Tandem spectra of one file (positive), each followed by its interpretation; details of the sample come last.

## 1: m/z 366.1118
58.9952/6.1 C2H3S+
70.0649/9.6 C4H8N+
86.0060/25.0 C3H4NS+
106.0651/6.5 C7H8N+
107.0489/16.9 C7H7O+
114.0011/100.0 C4H4NOS+
114.0368/10.0 C5H8NS+
134.0596/27.9 C8H8NO+
137.0061/9.1 C7H5OS+
160.0424/11.8 C6H10NO2S+
180.0470/3.3 C9H10NOS+
190.0487/5.7
208.0421/12.7 C10H10NO2S+
211.0714/8.8 C9H11N2O4+
234.0233/3.4
Call: Level 2: Amoxicillin | C16H19N3O5S | [M+H]+ | CC1(C)SC2C(NC(=O)C(N)c3ccc(O)cc3)C(=O)N2C1C(=O)O. It comes off at 6.8 min.

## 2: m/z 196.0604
80.0493/64.9 C5H6N+
100.0755/14.4
108.0444/82.5 C6H6NO+ (C3H4O3 lost)
110.0597/7.8 C6H8NO+ (C3H2O3 lost)
136.0394/98.6 C7H6NO2+ (C2H4O2 lost)
152.0712/6.3 C8H10NO2+ (CO2 lost)
154.0502/11.9 C7H8NO3+ (C2H2O lost)
169.1329/16.3
178.0497/100.0 C9H8NO3+ (H2O lost)
196.0598/88.8 C9H10NO4+ precursor
Call: [M+H]+ of N-Acetyl Mesalazine (C9H9NO4); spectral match. CC(=O)Nc1ccc(O)c(C(=O)O)c1. It comes off at 6.9 min.

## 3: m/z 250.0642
65.0388/49.7 C5H5+
67.0416/8.6
68.0499/11.9
80.0492/21.0
92.0498/41.4 C6H6N+
93.0444/4.3 C5H5N2+
93.0573/7.7
94.0527/8.7
95.0602/52.5 C5H7N2+
96.0446/11.3
108.0444/93.5 C6H6NO+
110.0599/15.8 C6H8NO+
156.0112/87.2 C6H6NO2S+ (C5H6N2 lost)
157.0068/6.9 C5H5N2O2S+ (C6H7N lost)
167.0598/5.1
183.0797/3.2
184.0871/50.9 C11H10N3+ (H2O2S lost)
250.0630/100.0 C11H12N3O2S+ precursor
Call: [M+H]+ of Sulfapyridine (C11H11N3O2S); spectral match. c1cc(S(=O)(=O)Nc2ccccn2)ccc1N. It comes off at 6.9 min.

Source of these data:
Organism: Homo sapiens
Instrument: Q Exactive
Study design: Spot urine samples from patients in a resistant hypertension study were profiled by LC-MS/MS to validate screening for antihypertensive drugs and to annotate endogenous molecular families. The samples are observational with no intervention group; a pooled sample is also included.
Extract: chloroform/methanol/water (1:3:1)
Smoking: NonSmoker
Clinical group: resistant hypertension patients
Material: urine
Method: pHILIC, Q Exactive, positive mode MS/MS
Data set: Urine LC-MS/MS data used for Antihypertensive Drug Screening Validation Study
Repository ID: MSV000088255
